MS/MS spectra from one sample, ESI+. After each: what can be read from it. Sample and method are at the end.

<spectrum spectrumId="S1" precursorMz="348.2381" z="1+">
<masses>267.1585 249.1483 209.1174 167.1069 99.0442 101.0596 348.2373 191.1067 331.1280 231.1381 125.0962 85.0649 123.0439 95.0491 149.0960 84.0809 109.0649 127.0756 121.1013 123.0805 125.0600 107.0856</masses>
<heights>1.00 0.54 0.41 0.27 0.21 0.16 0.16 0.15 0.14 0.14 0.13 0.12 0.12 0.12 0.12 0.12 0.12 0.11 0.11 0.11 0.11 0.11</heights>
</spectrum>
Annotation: Best ion formula, uncertain: C17H34NO6+. tR 1.8 min.
Assigned peaks: 348.2373 C17H34NO6+ precursor; 267.1585 C15H23O4+ (loss of C2H11NO2); 249.1483 C15H21O3+ (loss of C2H13NO3); 231.1381 C15H19O2+; 191.1067 C12H15O2+; 167.1069 C10H15O2+; 149.0960 C10H13O+; 127.0756 C7H11O2+; 125.0962 C8H13O+; 125.0600 C7H9O2+; 123.0805 C8H11O+; 123.0439 C7H7O2+; 121.1013 C9H13+; 109.0649 C7H9O+; 107.0856 C8H11+; 101.0596 C5H9O2+; 99.0442 C5H7O2+; 95.0491 C6H7O+; 85.0649 C5H9O+

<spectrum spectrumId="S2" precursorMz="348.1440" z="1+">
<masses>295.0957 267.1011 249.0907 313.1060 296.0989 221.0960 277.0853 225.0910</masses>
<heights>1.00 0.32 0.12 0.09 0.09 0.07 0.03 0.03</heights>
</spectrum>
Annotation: Composition C18H22NO6+; not identified further. tR 2.4 min.
Assigned peaks: 313.1060 C18H17O5+ (loss of H2O + NH3); 295.0957 C18H15O4+ (loss of 2 H2O + NH3); 267.1011 C17H15O3+ (loss of CH7NO3); 249.0907 C17H13O2+ (loss of CH9NO4); 221.0960 C16H13O+

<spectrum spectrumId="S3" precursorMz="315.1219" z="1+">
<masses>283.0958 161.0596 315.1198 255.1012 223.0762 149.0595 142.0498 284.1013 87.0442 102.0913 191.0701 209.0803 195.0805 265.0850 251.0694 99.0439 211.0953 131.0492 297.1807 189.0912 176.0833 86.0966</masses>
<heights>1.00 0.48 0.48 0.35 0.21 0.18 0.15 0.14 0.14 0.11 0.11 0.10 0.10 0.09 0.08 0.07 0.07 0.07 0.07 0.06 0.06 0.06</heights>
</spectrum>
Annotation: Composition C18H19O5+; not identified further. tR 1.6 min.
Assigned peaks: 315.1198 C18H19O5+ precursor; 283.0958 C17H15O4+ (loss of CH4O); 265.0850 C17H13O3+ (loss of CH6O2); 255.1012 C16H15O3+ (loss of C2H4O2); 251.0694 C16H11O3+ (loss of C2H8O2); 223.0762 C15H11O2+ (loss of C3H8O3); 209.0803 C11H13O4+; 195.0805 C14H11O+; 191.0701 C11H11O3+; 189.0912 C12H13O2+; 161.0596 C10H9O2+; 149.0595 C9H9O2+; 131.0492 C9H7O+; 99.0439 C5H7O2+; 87.0442 C4H7O2+

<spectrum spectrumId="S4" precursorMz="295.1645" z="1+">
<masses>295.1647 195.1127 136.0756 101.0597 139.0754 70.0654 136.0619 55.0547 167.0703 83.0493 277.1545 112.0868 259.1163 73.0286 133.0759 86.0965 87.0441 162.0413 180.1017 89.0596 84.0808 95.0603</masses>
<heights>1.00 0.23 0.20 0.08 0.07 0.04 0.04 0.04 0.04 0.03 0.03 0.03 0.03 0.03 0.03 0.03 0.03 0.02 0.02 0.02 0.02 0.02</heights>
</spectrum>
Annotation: Likely formula C15H22N2O4 ([M+H]+, ion C15H23N2O4+). tR 1.6 min.
Assigned peaks: 295.1647 C15H23N2O4+ precursor; 277.1545 C15H21N2O3+ (loss of H2O); 195.1127 C10H15N2O2+; 180.1017 C10H14NO2+; 167.0703 C9H11O3+; 139.0754 C8H11O2+; 136.0756 C8H10NO+; 133.0759 C8H9N2+; 101.0597 C5H9O2+; 95.0603 C5H7N2+; 87.0441 C4H7O2+; 86.0965 C5H12N+; 84.0808 C5H10N+; 83.0493 C5H7O+; 73.0286 C3H5O2+; 70.0654 C4H8N+; 55.0547 C4H7+

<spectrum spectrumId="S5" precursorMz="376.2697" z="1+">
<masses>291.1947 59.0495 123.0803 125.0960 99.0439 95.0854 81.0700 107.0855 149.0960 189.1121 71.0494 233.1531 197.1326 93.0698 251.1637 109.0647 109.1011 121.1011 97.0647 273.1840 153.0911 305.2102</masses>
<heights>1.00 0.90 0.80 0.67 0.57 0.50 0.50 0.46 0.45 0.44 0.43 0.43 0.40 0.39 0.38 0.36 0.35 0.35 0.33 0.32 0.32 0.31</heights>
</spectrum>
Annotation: Composition C19H38NO6+; not identified further. This ion alone may not settle the call. tR 3.1 min.
Assigned peaks: 305.2102 C19H29O3+ (loss of H9NO3); 291.1947 C18H27O3+ (loss of CH11NO3); 273.1840 C18H25O2+; 197.1326 C15H17+; 189.1121 C9H17O4+; 153.0911 C9H13O2+; 149.0960 C10H13O+; 125.0960 C8H13O+; 123.0803 C8H11O+; 121.1011 C9H13+; 109.1011 C8H13+; 109.0647 C7H9O+; 107.0855 C8H11+; 99.0439 C5H7O2+; 97.0647 C6H9O+; 95.0854 C7H11+; 93.0698 C7H9+; 81.0700 C6H9+; 71.0494 C4H7O+; 59.0495 C3H7O+

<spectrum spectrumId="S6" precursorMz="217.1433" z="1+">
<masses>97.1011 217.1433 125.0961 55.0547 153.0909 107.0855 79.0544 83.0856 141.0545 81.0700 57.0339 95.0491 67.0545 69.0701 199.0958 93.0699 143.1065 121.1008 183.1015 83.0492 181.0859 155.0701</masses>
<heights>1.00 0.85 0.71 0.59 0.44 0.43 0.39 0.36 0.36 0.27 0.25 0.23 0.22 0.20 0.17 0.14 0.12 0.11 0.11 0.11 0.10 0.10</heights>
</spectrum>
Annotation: Composition C11H21O4+; not identified further. Possibly formed in the source. tR 1.9 min.
Assigned peaks: 217.1433 C11H21O4+ precursor; 183.1015 C10H15O3+ (loss of CH6O); 155.0701 C8H11O3+ (loss of C3H10O); 153.0909 C9H13O2+ (loss of C2H8O2); 143.1065 C8H15O2+ (loss of C3H6O2); 125.0961 C8H13O+ (loss of C3H8O3); 121.1008 C9H13+ (loss of C2H8O4); 107.0855 C8H11+; 97.1011 C7H13+; 95.0491 C6H7O+; 93.0699 C7H9+; 83.0856 C6H11+; 83.0492 C5H7O+; 81.0700 C6H9+; 79.0544 C6H7+; 69.0701 C5H9+; 67.0545 C5H7+; 57.0339 C3H5O+; 55.0547 C4H7+

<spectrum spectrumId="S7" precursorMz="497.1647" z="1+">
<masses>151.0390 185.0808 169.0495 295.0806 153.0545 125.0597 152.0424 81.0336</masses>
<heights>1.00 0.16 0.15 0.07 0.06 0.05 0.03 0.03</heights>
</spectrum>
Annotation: Composition C23H29O12+; not identified further. tR 2.5 min.
Assigned peaks: 295.0806 C14H15O7+; 185.0808 C9H13O4+; 169.0495 C8H9O4+; 153.0545 C8H9O3+; 151.0390 C8H7O3+; 125.0597 C7H9O2+

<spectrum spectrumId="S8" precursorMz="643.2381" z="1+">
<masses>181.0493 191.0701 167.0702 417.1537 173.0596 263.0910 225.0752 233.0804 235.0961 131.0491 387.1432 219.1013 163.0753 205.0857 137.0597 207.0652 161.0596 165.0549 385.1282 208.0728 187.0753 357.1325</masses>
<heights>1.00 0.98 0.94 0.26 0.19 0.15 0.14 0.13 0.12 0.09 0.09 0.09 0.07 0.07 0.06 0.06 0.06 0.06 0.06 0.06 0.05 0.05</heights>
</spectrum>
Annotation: Likely formula C33H38O13 ([M+H]+, ion C33H39O13+). Likely class: Furanoid lignans. tR 3.0 min.
Assigned peaks: 417.1537 C22H25O8+; 387.1432 C21H23O7+; 385.1282 C21H21O7+; 357.1325 C20H21O6+; 263.0910 C14H15O5+; 235.0961 C13H15O4+; 233.0804 C13H13O4+; 225.0752 C11H13O5+; 219.1013 C13H15O3+; 207.0652 C11H11O4+; 205.0857 C12H13O3+; 191.0701 C11H11O3+; 187.0753 C12H11O2+; 181.0493 C9H9O4+; 173.0596 C11H9O2+; 167.0702 C9H11O3+; 165.0549 C9H9O3+; 163.0753 C10H11O2+; 161.0596 C10H9O2+; 137.0597 C8H9O2+; 131.0491 C9H7O+

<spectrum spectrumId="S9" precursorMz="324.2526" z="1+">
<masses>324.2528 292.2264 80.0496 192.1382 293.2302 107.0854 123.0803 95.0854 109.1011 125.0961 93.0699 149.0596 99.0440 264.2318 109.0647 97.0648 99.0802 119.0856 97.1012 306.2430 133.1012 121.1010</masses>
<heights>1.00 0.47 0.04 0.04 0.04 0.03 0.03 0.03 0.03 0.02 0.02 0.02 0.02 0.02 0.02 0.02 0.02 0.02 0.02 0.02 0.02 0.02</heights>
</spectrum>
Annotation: Composition C19H34NO3+; not identified further. tR 3.1 min.
Assigned peaks: 324.2528 C19H34NO3+ precursor; 292.2264 C18H30NO2+ (loss of CH4O); 264.2318 C17H30NO+ (loss of C2H4O2); 192.1382 C12H18NO+; 149.0596 C9H9O2+; 125.0961 C8H13O+; 123.0803 C8H11O+; 119.0856 C9H11+; 109.1011 C8H13+; 109.0647 C7H9O+; 107.0854 C8H11+; 99.0802 C6H11O+; 99.0440 C5H7O2+; 97.1012 C7H13+; 97.0648 C6H9O+; 95.0854 C7H11+; 93.0699 C7H9+; 80.0496 C5H6N+

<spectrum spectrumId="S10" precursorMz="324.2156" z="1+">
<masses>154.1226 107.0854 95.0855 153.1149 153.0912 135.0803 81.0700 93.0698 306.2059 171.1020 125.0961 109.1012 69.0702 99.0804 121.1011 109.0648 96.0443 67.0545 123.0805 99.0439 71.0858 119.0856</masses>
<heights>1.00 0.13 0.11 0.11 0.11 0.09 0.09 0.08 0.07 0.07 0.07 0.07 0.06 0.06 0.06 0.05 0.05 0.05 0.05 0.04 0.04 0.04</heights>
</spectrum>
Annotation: Composition C18H30NO4+; not identified further. tR 3.3 min.
Assigned peaks: 306.2059 C18H28NO3+ (loss of H2O); 171.1020 C9H15O3+; 154.1226 C9H16NO+; 153.0912 C9H13O2+; 135.0803 C9H11O+; 125.0961 C8H13O+; 123.0805 C8H11O+; 121.1011 C9H13+; 119.0856 C9H11+; 109.1012 C8H13+; 109.0648 C7H9O+; 107.0854 C8H11+; 99.0804 C6H11O+; 99.0439 C5H7O2+; 96.0443 C5H6NO+; 95.0855 C7H11+; 93.0698 C7H9+; 81.0700 C6H9+; 71.0858 C5H11+; 69.0702 C5H9+; 67.0545 C5H7+

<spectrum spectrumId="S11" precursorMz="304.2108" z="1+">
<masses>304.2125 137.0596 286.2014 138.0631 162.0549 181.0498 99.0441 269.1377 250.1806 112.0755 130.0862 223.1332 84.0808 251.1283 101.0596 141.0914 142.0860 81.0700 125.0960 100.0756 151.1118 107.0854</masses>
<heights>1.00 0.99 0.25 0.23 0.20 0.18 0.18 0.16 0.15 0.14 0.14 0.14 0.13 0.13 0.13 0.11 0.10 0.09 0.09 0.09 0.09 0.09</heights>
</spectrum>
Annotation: C15H30NO5+ fits the precursor and fragments; [M+H]+ of C15H29NO5. Structure not assigned. tR 2.0 min.
Assigned peaks: 304.2125 C15H30NO5+ precursor; 286.2014 C15H28NO4+ (loss of H2O); 250.1806 C15H24NO2+ (loss of 3 H2O); 223.1332 C13H19O3+ (loss of C2H11NO2); 151.1118 C10H15O+; 142.0860 C7H12NO2+; 141.0914 C8H13O2+; 137.0596 C8H9O2+; 130.0862 C6H12NO2+; 125.0960 C8H13O+; 112.0755 C6H10NO+; 107.0854 C8H11+; 101.0596 C5H9O2+; 100.0756 C5H10NO+; 99.0441 C5H7O2+; 84.0808 C5H10N+; 81.0700 C6H9+

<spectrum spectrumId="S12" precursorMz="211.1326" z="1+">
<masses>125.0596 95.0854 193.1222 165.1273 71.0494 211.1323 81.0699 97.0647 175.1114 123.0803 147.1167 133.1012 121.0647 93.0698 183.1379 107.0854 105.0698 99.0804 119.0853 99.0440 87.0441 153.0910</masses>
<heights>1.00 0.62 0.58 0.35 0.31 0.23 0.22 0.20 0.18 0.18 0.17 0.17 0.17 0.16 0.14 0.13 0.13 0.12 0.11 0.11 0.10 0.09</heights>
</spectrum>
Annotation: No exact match. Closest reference: 2-(6-hydroxy-6-methyloctyl)-2H-furan-5-one, CCC(C)(O)CCCCCC1C=CC(=O)O1 ([M+H-H2O]+ 209.1536), shifted by +1.9793 (+O -CH2). Ion formula C12H19O3+. The scaffold is a hypothesis. tR 2.1 min.
Assigned peaks: 211.1323 C12H19O3+ precursor; 193.1222 C12H17O2+ (loss of H2O); 175.1114 C12H15O+ (loss of 2 H2O); 165.1273 C11H17O+ (loss of CH2O2); 153.0910 C9H13O2+ (loss of C3H6O); 147.1167 C11H15+ (loss of CH2O2 + H2O); 133.1012 C10H13+ (loss of C2H6O3); 125.0596 C7H9O2+ (loss of C5H10O); 123.0803 C8H11O+ (loss of C4H8O2); 121.0647 C8H9O+ (loss of C4H10O2); 119.0853 C9H11+ (loss of C3H8O3); 107.0854 C8H11+; 105.0698 C8H9+; 99.0804 C6H11O+; 99.0440 C5H7O2+; 97.0647 C6H9O+; 95.0854 C7H11+; 93.0698 C7H9+; 81.0699 C6H9+; 71.0494 C4H7O+

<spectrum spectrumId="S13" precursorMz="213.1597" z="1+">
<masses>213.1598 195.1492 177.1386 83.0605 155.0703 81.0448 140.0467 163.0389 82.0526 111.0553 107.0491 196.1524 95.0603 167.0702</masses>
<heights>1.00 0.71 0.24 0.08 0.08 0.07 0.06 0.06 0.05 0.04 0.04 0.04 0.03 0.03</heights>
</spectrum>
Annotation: Composition C11H21N2O2+; not identified further. tR 1.6 min.
Assigned peaks: 213.1598 C11H21N2O2+ precursor; 195.1492 C11H19N2O+ (loss of H2O); 177.1386 C11H17N2+ (loss of 2 H2O); 111.0553 C5H7N2O+; 107.0491 C7H7O+; 95.0603 C5H7N2+; 83.0605 C4H7N2+; 81.0448 C4H5N2+

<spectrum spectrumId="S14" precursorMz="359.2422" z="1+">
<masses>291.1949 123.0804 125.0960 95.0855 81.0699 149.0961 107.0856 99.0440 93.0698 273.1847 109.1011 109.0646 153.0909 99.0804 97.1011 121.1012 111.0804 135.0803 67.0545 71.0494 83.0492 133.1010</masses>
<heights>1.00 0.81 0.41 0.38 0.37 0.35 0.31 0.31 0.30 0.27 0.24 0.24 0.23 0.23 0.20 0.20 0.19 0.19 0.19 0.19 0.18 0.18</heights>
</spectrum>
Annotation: Likely formula C19H34O6 ([M+H]+, ion C19H35O6+). tR 3.1 min.
Assigned peaks: 291.1949 C18H27O3+ (loss of CH8O3); 273.1847 C18H25O2+ (loss of CH10O4); 153.0909 C9H13O2+; 149.0961 C10H13O+; 135.0803 C9H11O+; 133.1010 C10H13+; 125.0960 C8H13O+; 123.0804 C8H11O+; 121.1012 C9H13+; 111.0804 C7H11O+; 109.1011 C8H13+; 109.0646 C7H9O+; 107.0856 C8H11+; 99.0804 C6H11O+; 99.0440 C5H7O2+; 97.1011 C7H13+; 95.0855 C7H11+; 93.0698 C7H9+; 83.0492 C5H7O+; 81.0699 C6H9+; 71.0494 C4H7O+; 67.0545 C5H7+

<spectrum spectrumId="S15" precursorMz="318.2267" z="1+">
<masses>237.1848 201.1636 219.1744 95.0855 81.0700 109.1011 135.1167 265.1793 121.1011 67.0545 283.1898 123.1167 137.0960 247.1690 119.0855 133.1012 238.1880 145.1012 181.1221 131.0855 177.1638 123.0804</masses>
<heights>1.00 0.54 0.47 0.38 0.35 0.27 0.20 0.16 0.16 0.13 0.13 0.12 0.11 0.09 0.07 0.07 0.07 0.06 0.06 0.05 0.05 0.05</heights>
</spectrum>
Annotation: Likely formula C16H28O5 ([M+NH4]+, ion C16H32NO5+). tR 3.2 min.
Assigned peaks: 283.1898 C16H27O4+ (loss of H2O + NH3); 265.1793 C16H25O3+ (loss of 2 H2O + NH3); 247.1690 C16H23O2+ (loss of H9NO3); 237.1848 C15H25O2+ (loss of CH7NO3); 219.1744 C15H23O+ (loss of CH9NO4); 201.1636 C15H21+; 177.1638 C13H21+; 145.1012 C11H13+; 137.0960 C9H13O+; 135.1167 C10H15+; 133.1012 C10H13+; 131.0855 C10H11+; 123.1167 C9H15+; 123.0804 C8H11O+; 121.1011 C9H13+; 119.0855 C9H11+; 109.1011 C8H13+; 95.0855 C7H11+; 81.0700 C6H9+; 67.0545 C5H7+

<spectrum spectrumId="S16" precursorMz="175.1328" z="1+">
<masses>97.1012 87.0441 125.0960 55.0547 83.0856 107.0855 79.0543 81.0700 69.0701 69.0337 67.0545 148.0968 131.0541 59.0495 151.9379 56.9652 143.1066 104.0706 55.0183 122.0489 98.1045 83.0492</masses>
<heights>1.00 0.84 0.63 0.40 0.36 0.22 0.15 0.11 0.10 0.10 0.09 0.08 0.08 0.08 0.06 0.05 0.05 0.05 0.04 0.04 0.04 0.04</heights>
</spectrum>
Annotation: Likely formula C9H18O3 ([M+H]+, ion C9H19O3+). tR 2.7 min.
Assigned peaks: 143.1066 C8H15O2+ (loss of CH4O); 125.0960 C8H13O+ (loss of CH6O2); 107.0855 C8H11+ (loss of CH8O3); 97.1012 C7H13+ (loss of C2H6O3); 87.0441 C4H7O2+ (loss of C5H12O); 83.0856 C6H11+ (loss of C3H8O3); 81.0700 C6H9+ (loss of C3H10O3); 79.0543 C6H7+ (loss of C3H12O3); 69.0701 C5H9+; 69.0337 C4H5O+; 67.0545 C5H7+; 59.0495 C3H7O+; 55.0547 C4H7+; 55.0183 C3H3O+

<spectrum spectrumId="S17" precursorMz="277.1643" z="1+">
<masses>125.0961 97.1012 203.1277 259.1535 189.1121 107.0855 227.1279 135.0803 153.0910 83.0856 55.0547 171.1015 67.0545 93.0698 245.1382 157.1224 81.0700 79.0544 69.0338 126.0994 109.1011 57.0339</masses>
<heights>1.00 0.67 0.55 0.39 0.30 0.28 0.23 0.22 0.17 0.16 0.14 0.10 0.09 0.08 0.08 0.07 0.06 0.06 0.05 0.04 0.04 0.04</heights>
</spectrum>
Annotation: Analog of MG 9:1;O2; mass difference +14.0157, +CH2. Likely C13H24O6, observed as [M+H]+. Treat the relationship as a lead only. tR 2.7 min.
Assigned peaks: 259.1535 C13H23O5+ (loss of H2O); 245.1382 C12H21O5+ (loss of CH4O); 227.1279 C12H19O4+ (loss of CH6O2); 203.1277 C10H19O4+ (loss of C3H6O2); 189.1121 C9H17O4+ (loss of C4H8O2); 171.1015 C9H15O3+; 157.1224 C9H17O2+; 135.0803 C9H11O+; 125.0961 C8H13O+; 109.1011 C8H13+; 107.0855 C8H11+; 97.1012 C7H13+; 93.0698 C7H9+; 83.0856 C6H11+; 81.0700 C6H9+; 79.0544 C6H7+; 69.0338 C4H5O+; 67.0545 C5H7+; 57.0339 C3H5O+; 55.0547 C4H7+

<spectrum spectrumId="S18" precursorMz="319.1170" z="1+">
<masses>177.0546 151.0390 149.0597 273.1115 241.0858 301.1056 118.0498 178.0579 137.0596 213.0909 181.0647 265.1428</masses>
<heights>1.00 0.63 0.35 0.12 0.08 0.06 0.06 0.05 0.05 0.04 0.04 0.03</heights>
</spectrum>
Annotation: Likely formula C17H18O6 ([M+H]+, ion C17H19O6+). tR 2.2 min.
Candidates for C17H18O6 [M+H]+, with the chance of each: COc1cc(C(=O)C(CO)c2ccc(O)c(OC)c2)ccc1O (0.41); Erone, COc1cc(C(=O)C(CO)Oc2ccccc2OC)ccc1O (0.18); COc1ccc(C(=O)C(O)Cc2ccc(O)c(OC)c2)c(O)c1 (0.07); COc1ccc(O)c(C(=O)C(CO)c2ccc(OC)c(O)c2)c1 (0.04); none of these (0.30)
Assigned peaks: 273.1115 C16H17O4+ (loss of CH2O2); 241.0858 C15H13O3+ (loss of C2H6O3); 213.0909 C14H13O2+; 181.0647 C13H9O+; 177.0546 C10H9O3+; 151.0390 C8H7O3+; 149.0597 C9H9O2+; 137.0596 C8H9O2+

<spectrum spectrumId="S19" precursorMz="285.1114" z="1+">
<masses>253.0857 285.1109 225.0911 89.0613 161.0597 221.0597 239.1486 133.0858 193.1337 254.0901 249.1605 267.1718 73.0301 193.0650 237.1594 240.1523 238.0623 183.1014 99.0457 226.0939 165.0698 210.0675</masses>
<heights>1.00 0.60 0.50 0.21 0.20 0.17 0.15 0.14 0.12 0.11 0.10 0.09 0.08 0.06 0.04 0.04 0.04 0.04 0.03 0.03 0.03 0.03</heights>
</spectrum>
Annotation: Composition C17H17O4+; not identified further. tR 1.6 min.
Assigned peaks: 285.1109 C17H17O4+ precursor; 253.0857 C16H13O3+ (loss of CH4O); 225.0911 C15H13O2+ (loss of C2H4O2); 221.0597 C15H9O2+ (loss of C2H8O2); 193.0650 C14H9O+ (loss of C3H8O3); 161.0597 C10H9O2+

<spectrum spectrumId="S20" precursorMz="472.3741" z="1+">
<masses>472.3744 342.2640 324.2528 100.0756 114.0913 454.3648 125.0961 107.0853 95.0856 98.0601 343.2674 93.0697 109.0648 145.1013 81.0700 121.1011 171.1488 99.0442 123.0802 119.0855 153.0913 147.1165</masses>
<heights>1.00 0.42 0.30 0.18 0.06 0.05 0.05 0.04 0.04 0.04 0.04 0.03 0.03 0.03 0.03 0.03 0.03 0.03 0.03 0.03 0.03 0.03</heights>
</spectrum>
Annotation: Best ion formula, uncertain: C25H50N3O5+. tR 2.8 min.
Assigned peaks: 472.3744 C25H50N3O5+ precursor; 454.3648 C25H48N3O4+ (loss of H2O); 342.2640 C19H36NO4+; 324.2528 C19H34NO3+; 171.1488 C9H19N2O+; 153.0913 C9H13O2+; 147.1165 C11H15+; 145.1013 C11H13+; 125.0961 C8H13O+; 123.0802 C8H11O+; 121.1011 C9H13+; 119.0855 C9H11+; 114.0913 C6H12NO+; 109.0648 C7H9O+; 107.0853 C8H11+; 100.0756 C5H10NO+; 99.0442 C5H7O2+; 98.0601 C5H8NO+; 95.0856 C7H11+; 93.0697 C7H9+; 81.0700 C6H9+

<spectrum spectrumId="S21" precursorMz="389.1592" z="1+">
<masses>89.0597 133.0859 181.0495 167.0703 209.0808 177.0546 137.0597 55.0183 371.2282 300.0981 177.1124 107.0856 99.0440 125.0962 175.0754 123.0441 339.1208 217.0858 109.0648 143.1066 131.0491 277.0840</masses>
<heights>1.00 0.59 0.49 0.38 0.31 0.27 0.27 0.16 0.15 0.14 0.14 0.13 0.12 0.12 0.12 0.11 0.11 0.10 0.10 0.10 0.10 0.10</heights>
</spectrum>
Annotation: Composition C21H25O7+; not identified further. tR 2.7 min.
Assigned peaks: 300.0981 C17H16O5+•; 217.0858 C13H13O3+; 209.0808 C11H13O4+; 181.0495 C9H9O4+; 177.1124 C8H17O4+; 177.0546 C10H9O3+; 175.0754 C11H11O2+; 167.0703 C9H11O3+; 143.1066 C8H15O2+; 137.0597 C8H9O2+; 133.0859 C6H13O3+; 131.0491 C9H7O+; 125.0962 C8H13O+; 123.0441 C7H7O2+; 109.0648 C7H9O+; 107.0856 C8H11+; 99.0440 C5H7O2+; 89.0597 C4H9O2+; 55.0183 C3H3O+

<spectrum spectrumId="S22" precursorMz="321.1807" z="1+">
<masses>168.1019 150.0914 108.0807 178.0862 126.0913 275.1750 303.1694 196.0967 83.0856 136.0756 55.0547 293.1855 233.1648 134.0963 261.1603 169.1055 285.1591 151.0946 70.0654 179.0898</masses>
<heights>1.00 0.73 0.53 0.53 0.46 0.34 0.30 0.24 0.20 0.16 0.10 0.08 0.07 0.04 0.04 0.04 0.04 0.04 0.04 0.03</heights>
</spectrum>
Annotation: Likely formula C17H24N2O4 ([M+H]+, ion C17H25N2O4+). tR 2.6 min.
Assigned peaks: 303.1694 C17H23N2O3+ (loss of H2O); 293.1855 C16H25N2O3+ (loss of CO); 275.1750 C16H23N2O2+ (loss of CH2O2); 261.1603 C15H21N2O2+ (loss of C2H4O2); 233.1648 C14H21N2O+ (loss of C3H4O3); 196.0967 C10H14NO3+; 178.0862 C10H12NO2+; 168.1019 C9H14NO2+; 150.0914 C9H12NO+; 136.0756 C8H10NO+; 134.0963 C9H12N+; 126.0913 C7H12NO+; 108.0807 C7H10N+; 83.0856 C6H11+; 55.0547 C4H7+

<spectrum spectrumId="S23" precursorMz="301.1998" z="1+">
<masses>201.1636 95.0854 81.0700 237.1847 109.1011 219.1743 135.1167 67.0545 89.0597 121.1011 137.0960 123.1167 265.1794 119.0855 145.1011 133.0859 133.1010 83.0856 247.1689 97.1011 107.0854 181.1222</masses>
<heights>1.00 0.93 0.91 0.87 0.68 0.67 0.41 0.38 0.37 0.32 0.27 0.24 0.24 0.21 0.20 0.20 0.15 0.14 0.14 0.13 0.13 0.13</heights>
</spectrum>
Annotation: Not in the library, but it fragments like a known compound (O=C(O)CCCCCCCCCCC(=O)CCCCC(=O)O) offset by -14.0157 = -CH2. Ion C16H29O5+, neutral C16H28O5. Most simply one CH2 fewer (demethylated form or lower homolog), position undetermined. Treat the relationship as a lead only. tR 3.2 min.
Assigned peaks: 265.1794 C16H25O3+ (loss of 2 H2O); 247.1689 C16H23O2+ (loss of 3 H2O); 237.1847 C15H25O2+ (loss of CH2O2 + H2O); 219.1743 C15H23O+ (loss of CH6O4); 201.1636 C15H21+; 181.1222 C11H17O2+; 145.1011 C11H13+; 137.0960 C9H13O+; 135.1167 C10H15+; 133.1010 C10H13+; 123.1167 C9H15+; 121.1011 C9H13+; 119.0855 C9H11+; 109.1011 C8H13+; 107.0854 C8H11+; 97.1011 C7H13+; 95.0854 C7H11+; 83.0856 C6H11+; 81.0700 C6H9+; 67.0545 C5H7+

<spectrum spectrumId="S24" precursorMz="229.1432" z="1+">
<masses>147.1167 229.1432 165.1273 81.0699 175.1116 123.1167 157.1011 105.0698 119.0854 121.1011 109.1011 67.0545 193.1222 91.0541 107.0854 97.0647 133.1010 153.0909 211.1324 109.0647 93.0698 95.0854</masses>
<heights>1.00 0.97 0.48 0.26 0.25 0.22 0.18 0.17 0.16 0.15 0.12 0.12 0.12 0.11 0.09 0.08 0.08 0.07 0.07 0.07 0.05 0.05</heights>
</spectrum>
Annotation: [M+H]+ of FA 12:2;O2, C12H20O4; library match, given at the level the spectrum supports. The places of the oxygens and of any double bond are not determined. tR 2.4 min.
Assigned peaks: 229.1432 C12H21O4+ precursor; 193.1222 C12H17O2+ (loss of 2 H2O); 175.1116 C12H15O+ (loss of 3 H2O); 165.1273 C11H17O+ (loss of CH2O2 + H2O); 157.1011 C12H13+ (loss of H8O4); 147.1167 C11H15+ (loss of CH6O4); 133.1010 C10H13+ (loss of C2H8O4); 123.1167 C9H15+; 121.1011 C9H13+; 119.0854 C9H11+; 109.1011 C8H13+; 109.0647 C7H9O+; 107.0854 C8H11+; 105.0698 C8H9+; 97.0647 C6H9O+; 95.0854 C7H11+; 93.0698 C7H9+; 91.0541 C7H7+; 81.0699 C6H9+; 67.0545 C5H7+

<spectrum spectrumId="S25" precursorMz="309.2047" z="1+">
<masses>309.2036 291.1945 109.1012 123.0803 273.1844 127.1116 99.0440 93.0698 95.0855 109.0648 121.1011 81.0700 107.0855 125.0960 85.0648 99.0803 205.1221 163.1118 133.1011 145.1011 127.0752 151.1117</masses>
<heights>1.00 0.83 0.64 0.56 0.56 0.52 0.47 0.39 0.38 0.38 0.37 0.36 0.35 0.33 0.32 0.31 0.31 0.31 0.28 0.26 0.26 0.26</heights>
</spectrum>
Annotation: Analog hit: FA 18:3;O2 | [M+H-H2O]+ | delta +15.9949 | +O. Ion formula C18H29O4+. The formula is firmer than the structure. tR 3.1 min.
Assigned peaks: 309.2036 C18H29O4+ precursor; 291.1945 C18H27O3+ (loss of H2O); 205.1221 C13H17O2+; 163.1118 C11H15O+; 151.1117 C10H15O+; 145.1011 C11H13+; 133.1011 C10H13+; 127.0752 C7H11O2+; 125.0960 C8H13O+; 123.0803 C8H11O+; 121.1011 C9H13+; 109.1012 C8H13+; 109.0648 C7H9O+; 107.0855 C8H11+; 99.0803 C6H11O+; 99.0440 C5H7O2+; 95.0855 C7H11+; 93.0698 C7H9+; 85.0648 C5H9O+; 81.0700 C6H9+

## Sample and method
Source given for the study: environmental samples
Mass spectrometer: Q Exactive
Preparation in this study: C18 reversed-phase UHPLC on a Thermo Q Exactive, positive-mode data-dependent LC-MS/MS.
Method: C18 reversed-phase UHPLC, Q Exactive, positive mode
Title: EMP 500 Metabolomics
